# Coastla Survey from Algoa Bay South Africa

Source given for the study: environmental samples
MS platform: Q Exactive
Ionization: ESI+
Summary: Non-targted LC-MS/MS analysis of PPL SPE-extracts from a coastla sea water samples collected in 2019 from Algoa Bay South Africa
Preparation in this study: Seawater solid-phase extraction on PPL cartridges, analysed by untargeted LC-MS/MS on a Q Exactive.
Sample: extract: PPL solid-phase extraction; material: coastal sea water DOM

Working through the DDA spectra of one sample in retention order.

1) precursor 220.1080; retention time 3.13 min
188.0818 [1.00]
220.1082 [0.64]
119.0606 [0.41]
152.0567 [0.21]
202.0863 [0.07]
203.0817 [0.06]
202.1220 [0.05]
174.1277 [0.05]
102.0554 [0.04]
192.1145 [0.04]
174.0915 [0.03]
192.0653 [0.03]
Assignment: Best ion formula, uncertain: C11H14N3O2+.
Annotated peaks: 220.1082 C11H14N3O2+ (precursor); 203.0817 C11H11N2O2+; 188.0818 C10H10N3O+; 119.0606 C7H7N2+; 102.0554 C4H8NO2+

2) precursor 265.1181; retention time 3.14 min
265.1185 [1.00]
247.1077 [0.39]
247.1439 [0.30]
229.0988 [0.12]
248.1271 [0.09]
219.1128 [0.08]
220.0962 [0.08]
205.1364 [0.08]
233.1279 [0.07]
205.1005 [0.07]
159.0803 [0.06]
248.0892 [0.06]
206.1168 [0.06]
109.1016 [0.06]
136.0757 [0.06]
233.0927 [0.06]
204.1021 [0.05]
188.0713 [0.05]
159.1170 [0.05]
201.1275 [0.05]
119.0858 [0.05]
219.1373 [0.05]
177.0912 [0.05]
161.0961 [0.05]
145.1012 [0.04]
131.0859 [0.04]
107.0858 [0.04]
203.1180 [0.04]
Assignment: Ion formula C13H17N2O4+; adduct and structure open.
Annotated peaks: 265.1185 C13H17N2O4+ (precursor); 247.1077 C13H15N2O3+; 233.0927 C12H13N2O3+; 220.0962 C12H14NO3+; 219.1128 C12H15N2O2+; 206.1168 C12H16NO2+; 204.1021 C12H14NO2+; 203.1180 C12H15N2O+; 188.0713 C11H10NO2+; 177.0912 C11H13O2+; 159.0803 C11H11O+; 136.0757 C8H10NO+; 131.0859 C10H11+; 119.0858 C9H11+; 109.1016 C8H13+; 107.0858 C8H11+

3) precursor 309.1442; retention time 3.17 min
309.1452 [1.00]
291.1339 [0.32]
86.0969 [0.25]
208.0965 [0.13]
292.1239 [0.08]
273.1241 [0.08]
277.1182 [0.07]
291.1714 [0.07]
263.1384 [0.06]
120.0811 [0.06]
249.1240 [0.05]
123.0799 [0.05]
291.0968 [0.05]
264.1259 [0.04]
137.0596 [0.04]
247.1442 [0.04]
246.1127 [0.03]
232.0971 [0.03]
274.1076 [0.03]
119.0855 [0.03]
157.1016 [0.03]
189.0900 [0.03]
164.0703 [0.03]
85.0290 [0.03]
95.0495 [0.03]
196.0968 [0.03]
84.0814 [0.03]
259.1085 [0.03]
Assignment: Ion formula C15H21N2O5+; adduct and structure open.
Annotated peaks: 309.1452 C15H21N2O5+ (precursor); 291.1339 C15H19N2O4+; 277.1182 C14H17N2O4+; 274.1076 C15H16NO4+; 273.1241 C15H17N2O3+; 263.1384 C14H19N2O3+; 259.1085 C14H15N2O3+; 249.1240 C13H17N2O3+; 247.1442 C14H19N2O2+; 246.1127 C14H16NO3+; 232.0971 C13H14NO3+; 208.0965 C11H14NO3+; 196.0968 C10H14NO3+; 164.0703 C9H10NO2+; 157.1016 C12H13+; 137.0596 C8H9O2+; 120.0811 C8H10N+; 119.0855 C9H11+; 95.0495 C6H7O+; 86.0969 C5H12N+; 85.0290 C4H5O2+; 84.0814 C5H10N+

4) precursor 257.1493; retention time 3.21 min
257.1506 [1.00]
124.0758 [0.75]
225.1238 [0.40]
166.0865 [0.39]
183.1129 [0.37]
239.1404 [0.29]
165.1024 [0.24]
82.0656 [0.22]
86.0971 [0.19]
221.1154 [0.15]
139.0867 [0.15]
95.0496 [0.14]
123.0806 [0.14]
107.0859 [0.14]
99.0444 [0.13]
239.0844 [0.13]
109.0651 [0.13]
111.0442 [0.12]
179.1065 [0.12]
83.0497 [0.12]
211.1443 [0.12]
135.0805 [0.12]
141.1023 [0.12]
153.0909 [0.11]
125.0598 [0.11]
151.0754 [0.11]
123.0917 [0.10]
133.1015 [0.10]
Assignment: C12H21N2O4+; most likely C12H20N2O4 as [M+H]+. No structure assigned.
Annotated peaks: 257.1506 C12H21N2O4+ (precursor); 225.1238 C11H17N2O3+; 211.1443 C11H19N2O2+; 183.1129 C9H15N2O2+; 179.1065 C11H15O2+; 166.0865 C9H12NO2+; 165.1024 C9H13N2O+; 153.0909 C9H13O2+; 151.0754 C9H11O2+; 141.1023 C7H13N2O+; 139.0867 C7H11N2O+; 125.0598 C7H9O2+; 124.0758 C7H10NO+; 111.0442 C6H7O2+; 109.0651 C7H9O+; 107.0859 C8H11+; 99.0444 C5H7O2+; 95.0496 C6H7O+; 86.0971 C5H12N+; 83.0497 C5H7O+; 82.0656 C5H8N+

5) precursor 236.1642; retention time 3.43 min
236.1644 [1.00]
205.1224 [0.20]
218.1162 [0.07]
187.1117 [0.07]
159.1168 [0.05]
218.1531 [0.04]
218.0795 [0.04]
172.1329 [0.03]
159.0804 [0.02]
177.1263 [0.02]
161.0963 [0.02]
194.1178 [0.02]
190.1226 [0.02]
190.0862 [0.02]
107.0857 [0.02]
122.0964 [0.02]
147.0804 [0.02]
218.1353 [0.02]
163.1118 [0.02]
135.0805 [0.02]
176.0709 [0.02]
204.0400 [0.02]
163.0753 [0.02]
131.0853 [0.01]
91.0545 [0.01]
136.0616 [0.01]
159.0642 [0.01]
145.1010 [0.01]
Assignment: Ion formula C14H22NO2+; adduct and structure open.
Annotated peaks: 236.1644 C14H22NO2+ (precursor); 205.1224 C13H17O2+; 194.1178 C11H16NO2+; 190.1226 C12H16NO+; 187.1117 C13H15O+; 172.1329 C9H18NO2+; 163.1118 C11H15O+; 163.0753 C10H11O2+; 159.0804 C11H11O+; 147.0804 C10H11O+; 131.0853 C10H11+; 122.0964 C8H12N+; 107.0857 C8H11+; 91.0545 C7H7+

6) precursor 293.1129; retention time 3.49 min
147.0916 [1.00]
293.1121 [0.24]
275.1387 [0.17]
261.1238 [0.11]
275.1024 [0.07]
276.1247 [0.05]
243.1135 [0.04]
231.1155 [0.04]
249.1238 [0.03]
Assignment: C14H17N2O5+; most likely C14H16N2O5 as [M+H]+. No structure assigned.
Annotated peaks: 293.1121 C14H17N2O5+ (precursor); 275.1024 C14H15N2O4+; 147.0916 C9H11N2+

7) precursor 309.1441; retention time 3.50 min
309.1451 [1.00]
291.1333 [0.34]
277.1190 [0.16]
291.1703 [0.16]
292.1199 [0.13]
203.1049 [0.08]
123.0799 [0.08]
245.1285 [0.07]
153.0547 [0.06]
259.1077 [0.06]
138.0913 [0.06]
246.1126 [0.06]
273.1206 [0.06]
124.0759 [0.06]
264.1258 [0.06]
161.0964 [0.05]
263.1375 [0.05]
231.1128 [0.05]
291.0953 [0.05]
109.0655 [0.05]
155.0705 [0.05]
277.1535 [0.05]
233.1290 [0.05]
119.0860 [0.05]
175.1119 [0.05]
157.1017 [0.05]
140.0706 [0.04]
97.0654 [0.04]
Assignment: Ion formula C15H21N2O5+; adduct and structure open.
Annotated peaks: 309.1451 C15H21N2O5+ (precursor); 291.1333 C15H19N2O4+; 277.1190 C14H17N2O4+; 259.1077 C14H15N2O3+; 246.1126 C14H16NO3+; 245.1285 C14H17N2O2+; 233.1290 C13H17N2O2+; 231.1128 C13H15N2O2+; 175.1119 C12H15O+; 157.1017 C12H13+; 155.0705 C8H11O3+; 153.0547 C8H9O3+; 140.0706 C7H10NO2+; 138.0913 C8H12NO+; 124.0759 C7H10NO+; 119.0860 C9H11+; 109.0655 C7H9O+; 97.0654 C6H9O+

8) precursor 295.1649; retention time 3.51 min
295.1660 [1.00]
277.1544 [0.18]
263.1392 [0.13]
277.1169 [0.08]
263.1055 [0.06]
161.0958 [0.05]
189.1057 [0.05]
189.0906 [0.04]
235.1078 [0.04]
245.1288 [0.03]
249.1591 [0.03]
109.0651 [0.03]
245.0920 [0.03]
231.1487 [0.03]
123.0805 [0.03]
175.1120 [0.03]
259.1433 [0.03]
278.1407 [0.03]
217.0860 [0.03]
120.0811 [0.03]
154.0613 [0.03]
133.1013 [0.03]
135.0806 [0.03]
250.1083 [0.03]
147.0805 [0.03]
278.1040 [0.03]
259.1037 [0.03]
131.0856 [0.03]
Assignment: Ion formula C15H23N2O4+; adduct and structure open.
Chance of each structure for C15H22N2O4 [M+H]+: NCCCCC(NC(Cc1ccccc1)C(=O)O)C(=O)O 39%; 2-(6-aminohexanoylamino)-3-(4-hydroxyphenyl)propanoic acid, NCCCCCC(=O)NC(Cc1ccc(O)cc1)C(=O)O 13%; NC(CCCCNC(Cc1ccccc1)C(=O)O)C(=O)O 7%; O=C1CCCN2CCCC(O)(CN3C(=O)CCCC13)C2=O 4%; none of these 37%
Annotated peaks: 295.1660 C15H23N2O4+ (precursor); 277.1544 C15H21N2O3+; 263.1392 C14H19N2O3+; 250.1083 C13H16NO4+; 249.1591 C14H21N2O2+; 245.1288 C14H17N2O2+; 235.1078 C12H15N2O3+; 231.1487 C14H19N2O+; 217.0860 C13H13O3+; 189.0906 C12H13O2+; 175.1120 C12H15O+; 147.0805 C10H11O+; 131.0856 C10H11+; 120.0811 C8H10N+; 109.0651 C7H9O+

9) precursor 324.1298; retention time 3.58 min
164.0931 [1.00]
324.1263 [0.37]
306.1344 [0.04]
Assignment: Level 4: C13H17N5O5 | [M+H]+.
Annotated peaks: 164.0931 C7H10N5+

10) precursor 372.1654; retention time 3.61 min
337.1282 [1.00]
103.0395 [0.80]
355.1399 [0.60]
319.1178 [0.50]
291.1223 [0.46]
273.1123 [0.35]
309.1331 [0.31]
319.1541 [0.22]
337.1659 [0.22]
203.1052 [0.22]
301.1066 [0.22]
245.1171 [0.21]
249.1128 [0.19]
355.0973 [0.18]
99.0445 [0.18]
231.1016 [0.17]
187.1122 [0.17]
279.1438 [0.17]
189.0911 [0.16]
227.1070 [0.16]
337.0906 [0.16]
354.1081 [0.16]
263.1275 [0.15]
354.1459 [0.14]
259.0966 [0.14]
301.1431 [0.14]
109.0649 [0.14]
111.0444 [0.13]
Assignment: C17H26NO8+; most likely C17H22O8 as [M+NH4]+. No structure assigned.
Annotated peaks: 355.1399 C17H23O8+; 337.1282 C17H21O7+; 319.1178 C17H19O6+; 309.1331 C16H21O6+; 301.1066 C17H17O5+; 291.1223 C16H19O5+; 279.1438 C12H23O7+; 273.1123 C16H17O4+; 263.1275 C15H19O4+; 259.0966 C15H15O4+; 249.1128 C14H17O4+; 245.1171 C15H17O3+; 231.1016 C14H15O3+; 227.1070 C15H15O2+; 189.0911 C12H13O2+; 187.1122 C13H15O+; 111.0444 C6H7O2+; 109.0649 C7H9O+; 103.0395 C4H7O3+; 99.0445 C5H7O2+

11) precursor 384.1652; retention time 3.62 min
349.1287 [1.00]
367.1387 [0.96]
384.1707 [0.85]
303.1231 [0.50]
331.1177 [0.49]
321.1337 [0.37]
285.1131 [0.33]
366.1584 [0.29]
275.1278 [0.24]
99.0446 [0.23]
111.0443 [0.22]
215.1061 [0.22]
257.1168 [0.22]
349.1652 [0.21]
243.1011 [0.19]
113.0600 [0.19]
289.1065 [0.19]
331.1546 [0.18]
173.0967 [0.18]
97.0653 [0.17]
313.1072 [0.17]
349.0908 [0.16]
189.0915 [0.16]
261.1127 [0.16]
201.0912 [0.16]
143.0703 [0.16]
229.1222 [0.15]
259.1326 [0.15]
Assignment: No annotation.

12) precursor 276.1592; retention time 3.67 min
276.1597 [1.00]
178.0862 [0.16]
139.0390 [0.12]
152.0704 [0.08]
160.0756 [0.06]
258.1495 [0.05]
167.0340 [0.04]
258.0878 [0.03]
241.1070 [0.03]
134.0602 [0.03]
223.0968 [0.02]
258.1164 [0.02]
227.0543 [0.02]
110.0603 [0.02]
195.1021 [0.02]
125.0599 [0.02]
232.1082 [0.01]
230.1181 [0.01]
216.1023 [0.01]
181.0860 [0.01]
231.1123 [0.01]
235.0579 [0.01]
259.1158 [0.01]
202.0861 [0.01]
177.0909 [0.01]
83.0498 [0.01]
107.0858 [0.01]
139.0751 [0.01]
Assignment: Ion formula C16H22NO3+; adduct and structure open.
Annotated peaks: 276.1597 C16H22NO3+ (precursor); 258.1495 C16H20NO2+; 230.1181 C14H16NO2+; 216.1023 C13H14NO2+; 202.0861 C12H12NO2+; 195.1021 C11H15O3+; 181.0860 C10H13O3+; 178.0862 C10H12NO2+; 177.0909 C11H13O2+; 160.0756 C10H10NO+; 152.0704 C8H10NO2+; 139.0751 C8H11O2+; 139.0390 C7H7O3+; 134.0602 C8H8NO+; 125.0599 C7H9O2+; 110.0603 C6H8NO+; 107.0858 C8H11+; 83.0498 C5H7O+

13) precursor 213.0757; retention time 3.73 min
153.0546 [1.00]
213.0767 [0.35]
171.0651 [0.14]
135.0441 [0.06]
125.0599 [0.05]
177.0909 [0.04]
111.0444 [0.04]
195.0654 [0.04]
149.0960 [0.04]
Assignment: C10H13O5+; most likely C10H12O5 as [M+H]+. No structure assigned.
Chance of each structure for C10H12O5 [M+H]+: Asperlin, CC(=O)OC1C=CC(=O)OC1C1OC1C 24%; (5-oxo-4,10-dioxatricyclo[5.2.1.02,6]decan-8-yl) acetate, CC(=O)OC1CC2OC1C1C(=O)OCC21 4%; CC(=O)OC1CC2OC(=O)CC2C1C=O 3%; none of these 69%
Annotated peaks: 213.0767 C10H13O5+ (precursor); 195.0654 C10H11O4+; 171.0651 C8H11O4+; 153.0546 C8H9O3+; 135.0441 C8H7O2+; 125.0599 C7H9O2+; 111.0444 C6H7O2+

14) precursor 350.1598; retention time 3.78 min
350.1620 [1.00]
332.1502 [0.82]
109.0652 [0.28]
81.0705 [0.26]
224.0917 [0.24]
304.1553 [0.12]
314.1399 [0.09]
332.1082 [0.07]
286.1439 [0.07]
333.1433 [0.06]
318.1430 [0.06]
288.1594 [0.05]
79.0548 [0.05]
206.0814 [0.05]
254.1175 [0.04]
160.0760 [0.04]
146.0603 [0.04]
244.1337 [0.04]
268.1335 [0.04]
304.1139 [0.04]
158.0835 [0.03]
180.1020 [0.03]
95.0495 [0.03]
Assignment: Ion formula C18H24NO6+; adduct and structure open.
Annotated peaks: 350.1620 C18H24NO6+ (precursor); 332.1502 C18H22NO5+; 314.1399 C18H20NO4+; 304.1553 C17H22NO4+; 288.1594 C17H22NO3+; 286.1439 C17H20NO3+; 268.1335 C17H18NO2+; 254.1175 C16H16NO2+; 244.1337 C15H18NO2+; 224.0917 C11H14NO4+; 206.0814 C11H12NO3+; 160.0760 C10H10NO+; 146.0603 C9H8NO+; 109.0652 C7H9O+; 81.0705 C6H9+; 79.0548 C6H7+

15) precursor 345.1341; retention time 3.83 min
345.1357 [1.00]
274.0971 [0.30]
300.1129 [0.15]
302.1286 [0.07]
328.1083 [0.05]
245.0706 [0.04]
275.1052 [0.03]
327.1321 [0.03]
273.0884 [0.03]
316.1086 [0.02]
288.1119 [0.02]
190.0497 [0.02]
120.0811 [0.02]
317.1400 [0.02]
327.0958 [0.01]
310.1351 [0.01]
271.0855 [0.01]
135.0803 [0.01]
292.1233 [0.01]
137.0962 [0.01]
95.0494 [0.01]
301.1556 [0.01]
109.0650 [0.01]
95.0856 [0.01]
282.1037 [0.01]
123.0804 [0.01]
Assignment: Ion formula C20H17N4O2+; adduct and structure open.
Annotated peaks: 345.1357 C20H17N4O2+ (precursor); 328.1083 C20H14N3O2+; 317.1400 C19H17N4O+; 316.1086 C19H14N3O2+; 302.1286 C19H16N3O+; 300.1129 C19H14N3O+; 275.1052 C17H13N3O+•; 274.0971 C17H12N3O+; 245.0706 C16H9N2O+; 120.0811 C8H10N+

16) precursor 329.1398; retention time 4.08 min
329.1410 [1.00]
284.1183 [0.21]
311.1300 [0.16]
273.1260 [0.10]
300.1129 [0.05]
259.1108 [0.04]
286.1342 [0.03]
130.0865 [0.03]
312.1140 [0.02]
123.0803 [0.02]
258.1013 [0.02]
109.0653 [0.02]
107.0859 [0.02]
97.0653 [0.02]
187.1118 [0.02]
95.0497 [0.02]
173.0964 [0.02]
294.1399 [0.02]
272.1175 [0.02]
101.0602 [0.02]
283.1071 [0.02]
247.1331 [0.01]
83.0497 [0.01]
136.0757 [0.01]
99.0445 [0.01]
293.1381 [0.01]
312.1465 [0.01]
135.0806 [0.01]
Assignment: Ion formula C20H17N4O+; adduct and structure open.
Annotated peaks: 329.1410 C20H17N4O+ (precursor); 312.1140 C20H14N3O+; 311.1300 C20H15N4+; 300.1129 C19H14N3O+; 286.1342 C19H16N3+; 284.1183 C19H14N3+; 273.1260 C18H15N3+•; 272.1175 C18H14N3+; 259.1108 C17H13N3+•; 136.0757 C8H10NO+; 109.0653 C7H9O+; 107.0859 C8H11+; 97.0653 C6H9O+; 95.0497 C6H7O+; 83.0497 C5H7O+

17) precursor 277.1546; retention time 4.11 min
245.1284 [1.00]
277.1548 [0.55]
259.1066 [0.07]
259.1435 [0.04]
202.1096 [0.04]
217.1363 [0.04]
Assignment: Best ion formula, uncertain: C15H21N2O3+.
Chance of each structure for C15H20N2O3 [M+H]+: COC12ONC(c3ccccc3O)C1N1CCC2CC1 18%; none of these 82%
Annotated peaks: 277.1548 C15H21N2O3+ (precursor); 259.1435 C15H19N2O2+; 245.1284 C14H17N2O2+

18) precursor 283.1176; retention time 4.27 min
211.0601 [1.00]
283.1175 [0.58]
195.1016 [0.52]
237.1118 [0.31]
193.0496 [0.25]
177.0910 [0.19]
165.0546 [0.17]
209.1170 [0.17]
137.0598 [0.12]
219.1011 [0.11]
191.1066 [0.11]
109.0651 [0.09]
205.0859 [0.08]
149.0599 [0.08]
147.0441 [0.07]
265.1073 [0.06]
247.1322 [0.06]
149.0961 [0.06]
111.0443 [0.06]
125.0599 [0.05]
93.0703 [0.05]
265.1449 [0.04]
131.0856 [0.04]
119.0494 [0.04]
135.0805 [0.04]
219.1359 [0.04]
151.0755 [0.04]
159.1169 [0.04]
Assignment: Ion formula C14H19O6+; adduct and structure open.
Chance of each structure for C14H18O6 [M+H]+: CC1CCC2C(=O)C(=O)OC3OC4(C)CCC1C32OO4 10%; none of these 90%
Annotated peaks: 283.1175 C14H19O6+ (precursor); 265.1073 C14H17O5+; 237.1118 C13H17O4+; 219.1011 C13H15O3+; 211.0601 C10H11O5+; 209.1170 C12H17O3+; 205.0859 C12H13O3+; 195.1016 C11H15O3+; 193.0496 C10H9O4+; 191.1066 C12H15O2+; 177.0910 C11H13O2+; 165.0546 C9H9O3+; 149.0599 C9H9O2+; 147.0441 C9H7O2+; 137.0598 C8H9O2+; 131.0856 C10H11+; 125.0599 C7H9O2+; 119.0494 C8H7O+; 111.0443 C6H7O2+; 109.0651 C7H9O+; 93.0703 C7H9+

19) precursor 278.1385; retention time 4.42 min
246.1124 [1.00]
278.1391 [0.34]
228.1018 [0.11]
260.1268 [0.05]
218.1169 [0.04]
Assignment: C15H20NO4+; most likely C15H19NO4 as [M+H]+. No structure assigned.
Annotated peaks: 278.1391 C15H20NO4+ (precursor); 246.1124 C14H16NO3+; 228.1018 C14H14NO2+; 218.1169 C13H16NO2+

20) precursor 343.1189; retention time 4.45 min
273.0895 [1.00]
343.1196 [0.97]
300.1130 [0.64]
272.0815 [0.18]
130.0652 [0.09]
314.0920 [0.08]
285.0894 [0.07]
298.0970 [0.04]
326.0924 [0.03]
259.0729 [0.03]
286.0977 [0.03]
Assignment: C20H15N4O2+; most likely C20H14N4O2 as [M+H]+. No structure assigned.
Annotated peaks: 343.1196 C20H15N4O2+ (precursor); 314.0920 C19H12N3O2+; 300.1130 C19H14N3O+; 298.0970 C19H12N3O+; 273.0895 C17H11N3O+•; 272.0815 C17H10N3O+; 130.0652 C9H8N+

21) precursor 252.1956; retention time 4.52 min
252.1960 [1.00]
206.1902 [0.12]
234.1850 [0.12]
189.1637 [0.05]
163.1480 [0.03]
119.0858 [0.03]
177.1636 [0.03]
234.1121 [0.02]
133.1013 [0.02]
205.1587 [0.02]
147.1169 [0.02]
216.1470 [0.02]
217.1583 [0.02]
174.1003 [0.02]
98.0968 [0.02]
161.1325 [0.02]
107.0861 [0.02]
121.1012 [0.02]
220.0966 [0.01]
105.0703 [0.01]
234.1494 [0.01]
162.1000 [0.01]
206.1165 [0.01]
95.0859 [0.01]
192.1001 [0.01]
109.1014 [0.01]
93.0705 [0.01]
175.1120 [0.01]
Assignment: Ion formula C15H26NO2+; adduct and structure open.
Annotated peaks: 252.1960 C15H26NO2+ (precursor); 234.1850 C15H24NO+; 217.1583 C15H21O+; 206.1902 C14H24N+; 205.1587 C14H21O+; 189.1637 C14H21+; 177.1636 C13H21+; 175.1120 C12H15O+; 163.1480 C12H19+; 161.1325 C12H17+; 147.1169 C11H15+; 119.0858 C9H11+; 109.1014 C8H13+; 107.0861 C8H11+; 105.0703 C8H9+; 98.0968 C6H12N+; 95.0859 C7H11+; 93.0705 C7H9+

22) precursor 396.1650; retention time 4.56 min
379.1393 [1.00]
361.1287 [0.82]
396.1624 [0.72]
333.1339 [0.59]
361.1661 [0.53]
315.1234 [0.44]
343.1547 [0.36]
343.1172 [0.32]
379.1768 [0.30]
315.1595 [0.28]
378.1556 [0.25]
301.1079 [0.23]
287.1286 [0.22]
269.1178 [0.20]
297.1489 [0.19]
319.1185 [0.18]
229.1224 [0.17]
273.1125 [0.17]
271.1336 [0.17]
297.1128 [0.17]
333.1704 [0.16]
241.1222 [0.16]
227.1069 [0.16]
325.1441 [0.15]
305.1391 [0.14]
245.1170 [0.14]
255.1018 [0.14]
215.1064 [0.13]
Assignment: No confident match or formula.
